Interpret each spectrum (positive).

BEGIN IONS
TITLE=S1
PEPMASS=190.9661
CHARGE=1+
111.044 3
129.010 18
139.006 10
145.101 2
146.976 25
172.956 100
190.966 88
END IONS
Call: Ion C7H5Cl2O2+, likely [M+H]+ of C7H4Cl2O2; structure open. Class: Benzene and substituted derivatives. tR 24 s.
Fragment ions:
m/z 190.966 C7H5Cl2O2+ precursor
m/z 172.956 C7H3Cl2O+ loss of H2O
m/z 146.976 C6H5Cl2+ loss of CO2
Possible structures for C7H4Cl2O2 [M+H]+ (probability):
2,4-Dichlorobenzoic acid, O=C(O)c1ccc(Cl)cc1Cl: 0.30
2,6-dichlorobenzoic acid, O=C(O)c1c(Cl)cccc1Cl: 0.10
2,5-dichlorobenzoic acid, O=C(O)c1cc(Cl)ccc1Cl: 0.09
3,4-dichlorobenzoic acid, O=C(O)c1ccc(Cl)c(Cl)c1: 0.05
2,3-dichlorobenzoic acid, O=C(O)c1cccc(Cl)c1Cl: 0.05
none of these: 0.41

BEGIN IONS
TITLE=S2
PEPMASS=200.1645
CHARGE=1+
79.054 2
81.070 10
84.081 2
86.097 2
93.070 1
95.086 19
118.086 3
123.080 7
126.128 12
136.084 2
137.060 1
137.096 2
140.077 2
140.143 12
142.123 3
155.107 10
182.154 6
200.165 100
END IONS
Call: Best ion formula, uncertain: C11H22NO2+. tR 44 s.
Fragment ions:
m/z 200.165 C11H22NO2+ precursor
m/z 182.154 C11H20NO+ loss of H2O
m/z 155.107 C9H15O2+ loss of C2H7N
m/z 142.123 C8H16NO+ loss of C3H6O
m/z 140.143 C9H18N+ loss of C2H4O2
m/z 126.128 C8H16N+ loss of C3H6O2
m/z 118.086 C5H12NO2+ loss of C6H10
m/z 95.086 C7H11+ loss of C4H11NO2
m/z 93.070 C7H9+ loss of C4H13NO2
m/z 86.097 C5H12N+ loss of C6H10O2
m/z 84.081 C5H10N+ loss of C6H12O2
m/z 81.070 C6H9+ loss of C5H13NO2
m/z 79.054 C6H7+ loss of C5H15NO2

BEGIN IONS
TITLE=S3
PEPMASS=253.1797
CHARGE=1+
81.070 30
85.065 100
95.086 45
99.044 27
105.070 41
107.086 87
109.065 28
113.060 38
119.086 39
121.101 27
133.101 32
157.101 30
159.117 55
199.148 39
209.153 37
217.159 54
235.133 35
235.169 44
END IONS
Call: The ion is C15H25O3+. tR 742 s.
Fragment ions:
m/z 235.169 C15H23O2+ loss of H2O
m/z 217.159 C15H21O+ loss of 2 H2O
m/z 209.153 C13H21O2+ loss of C2H4O
m/z 199.148 C15H19+ loss of 3 H2O
m/z 159.117 C12H15+ loss of C3H10O3
m/z 157.101 C12H13+ loss of C3H12O3
m/z 119.086 C9H11+ loss of C6H14O3
m/z 113.060 C6H9O2+ loss of C9H16O
m/z 109.065 C7H9O+ loss of C8H16O2
m/z 107.086 C8H11+ loss of C7H14O3
m/z 105.070 C8H9+ loss of C7H16O3
m/z 99.044 C5H7O2+ loss of C10H18O
m/z 95.086 C7H11+ loss of C8H14O3
m/z 85.065 C5H9O+ loss of C10H16O2
m/z 81.070 C6H9+ loss of C9H16O3

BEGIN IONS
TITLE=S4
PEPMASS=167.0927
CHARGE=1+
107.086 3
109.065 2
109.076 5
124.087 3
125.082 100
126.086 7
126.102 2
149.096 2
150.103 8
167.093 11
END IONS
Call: Ion C7H11N4O+, likely [M+H]+ of C7H10N4O; structure open. Class: Organonitrogen compounds. tR 745 s.
Fragment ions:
m/z 167.093 C7H11N4O+ precursor
m/z 125.082 C5H9N4+ loss of C2H2O
m/z 109.076 C6H9N2+ loss of CH2N2O
Possible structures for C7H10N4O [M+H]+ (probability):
CC(=O)Nc1nc(C)nc(C)n1 (in silico): 0.06
CC(=O)Nc1nnc(C)c(C)n1 (in silico): 0.05
N-[6-(methylamino)pyrimidin-4-yl]acetamide, CNc1cc(NC(C)=O)ncn1: 0.04
none of these: 0.85

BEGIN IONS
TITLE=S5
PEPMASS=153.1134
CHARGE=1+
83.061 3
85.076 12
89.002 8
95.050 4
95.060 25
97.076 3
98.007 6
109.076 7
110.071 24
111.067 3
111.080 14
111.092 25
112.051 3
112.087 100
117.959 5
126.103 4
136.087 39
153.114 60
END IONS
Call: The ion is C7H13N4+. tR 756 s.
Fragment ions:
m/z 153.114 C7H13N4+ precursor
m/z 136.087 C7H10N3+ loss of NH3
m/z 112.087 C5H10N3+ loss of C2H3N
m/z 111.092 C6H11N2+ loss of CH2N2
m/z 110.071 C5H8N3+ loss of C2H5N
m/z 109.076 C6H9N2+ loss of CH4N2
m/z 95.060 C5H7N2+ loss of C2H6N2
m/z 85.076 C4H9N2+ loss of C3H4N2

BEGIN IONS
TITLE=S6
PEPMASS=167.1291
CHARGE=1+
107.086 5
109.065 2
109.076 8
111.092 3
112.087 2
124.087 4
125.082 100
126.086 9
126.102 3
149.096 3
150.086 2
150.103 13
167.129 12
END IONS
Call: Ion C8H15N4+, likely [M+H]+ of C8H14N4; structure open. tR 763 s.
Fragment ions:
m/z 167.129 C8H15N4+ precursor
m/z 150.103 C8H12N3+ loss of NH3
m/z 125.082 C5H9N4+ loss of C3H6
m/z 109.076 C6H9N2+ loss of C2H6N2

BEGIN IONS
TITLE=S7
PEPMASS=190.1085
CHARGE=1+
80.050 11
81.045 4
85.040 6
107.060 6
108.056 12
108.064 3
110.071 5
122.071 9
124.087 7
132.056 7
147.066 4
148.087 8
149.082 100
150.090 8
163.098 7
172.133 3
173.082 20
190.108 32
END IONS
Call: The ion is C9H12N5+. tR 776 s.
Fragment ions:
m/z 190.108 C9H12N5+ precursor
m/z 173.082 C9H9N4+ loss of NH3
m/z 163.098 C8H11N4+ loss of HCN
m/z 149.082 C7H9N4+ loss of C2H3N
m/z 148.087 C8H10N3+ loss of CH2N2
m/z 132.056 C7H6N3+ loss of C2H6N2
m/z 124.087 C6H10N3+ loss of C3H2N2
m/z 122.071 C6H8N3+ loss of C3H4N2
m/z 110.071 C5H8N3+ loss of C4H4N2
m/z 108.056 C5H6N3+ loss of C4H6N2
m/z 107.060 C6H7N2+ loss of C3H5N3
m/z 80.050 C5H6N+ loss of C4H6N4

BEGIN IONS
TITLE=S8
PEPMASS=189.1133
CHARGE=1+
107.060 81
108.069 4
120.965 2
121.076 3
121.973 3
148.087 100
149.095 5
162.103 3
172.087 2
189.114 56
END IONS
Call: The ion is C10H13N4+. tR 778 s.
Fragment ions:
m/z 189.114 C10H13N4+ precursor
m/z 148.087 C8H10N3+ loss of C2H3N
m/z 107.060 C6H7N2+ loss of C4H6N2

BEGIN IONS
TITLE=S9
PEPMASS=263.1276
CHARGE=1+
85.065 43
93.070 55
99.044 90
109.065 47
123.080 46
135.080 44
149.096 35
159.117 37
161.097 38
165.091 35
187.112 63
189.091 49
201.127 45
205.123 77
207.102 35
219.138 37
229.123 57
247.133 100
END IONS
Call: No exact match. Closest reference: artemisinin, CC1CCC2C(C)C(=O)OC3OC4(C)CCC1C32OO4 ([M+H-H2O]+ 265.1434), shifted by -2.0157 (-H2). Ion formula C15H19O4+. Treat the relationship as a lead only. tR 854 s.
Fragment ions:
m/z 219.138 C14H19O2+ loss of CO2
m/z 207.102 C12H15O3+ loss of C3H4O
m/z 205.123 C13H17O2+ loss of C2H2O2
m/z 201.127 C14H17O+ loss of CH2O3
m/z 189.091 C12H13O2+ loss of C3H6O2
m/z 187.112 C13H15O+ loss of C2H4O3
m/z 161.097 C11H13O+ loss of C4H6O3
m/z 159.117 C12H15+ loss of C3H4O4
m/z 109.065 C7H9O+ loss of C8H10O3
m/z 99.044 C5H7O2+ loss of C10H12O2
m/z 93.070 C7H9+ loss of C8H10O4

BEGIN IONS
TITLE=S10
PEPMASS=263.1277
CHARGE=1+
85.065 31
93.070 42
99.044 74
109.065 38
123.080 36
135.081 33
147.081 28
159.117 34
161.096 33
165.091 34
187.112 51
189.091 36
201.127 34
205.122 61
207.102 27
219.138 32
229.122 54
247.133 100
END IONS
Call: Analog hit: artemisinin | CC1CCC2C(C)C(=O)OC3OC4(C)CCC1C32OO4 | [M+H-H2O]+ | delta -2.0157 | -H2. Ion formula C15H19O4+. The link is tentative. tR 892 s.
Fragment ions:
m/z 219.138 C14H19O2+ loss of CO2
m/z 207.102 C12H15O3+ loss of C3H4O
m/z 205.122 C13H17O2+ loss of C2H2O2
m/z 201.127 C14H17O+ loss of CH2O3
m/z 189.091 C12H13O2+ loss of C3H6O2
m/z 187.112 C13H15O+ loss of C2H4O3
m/z 161.096 C11H13O+ loss of C4H6O3
m/z 159.117 C12H15+ loss of C3H4O4
m/z 147.081 C10H11O+ loss of C5H8O3
m/z 109.065 C7H9O+ loss of C8H10O3
m/z 99.044 C5H7O2+ loss of C10H12O2
m/z 93.070 C7H9+ loss of C8H10O4

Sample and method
Source given for the study: environmental samples
MS platform: Q Exactive
Study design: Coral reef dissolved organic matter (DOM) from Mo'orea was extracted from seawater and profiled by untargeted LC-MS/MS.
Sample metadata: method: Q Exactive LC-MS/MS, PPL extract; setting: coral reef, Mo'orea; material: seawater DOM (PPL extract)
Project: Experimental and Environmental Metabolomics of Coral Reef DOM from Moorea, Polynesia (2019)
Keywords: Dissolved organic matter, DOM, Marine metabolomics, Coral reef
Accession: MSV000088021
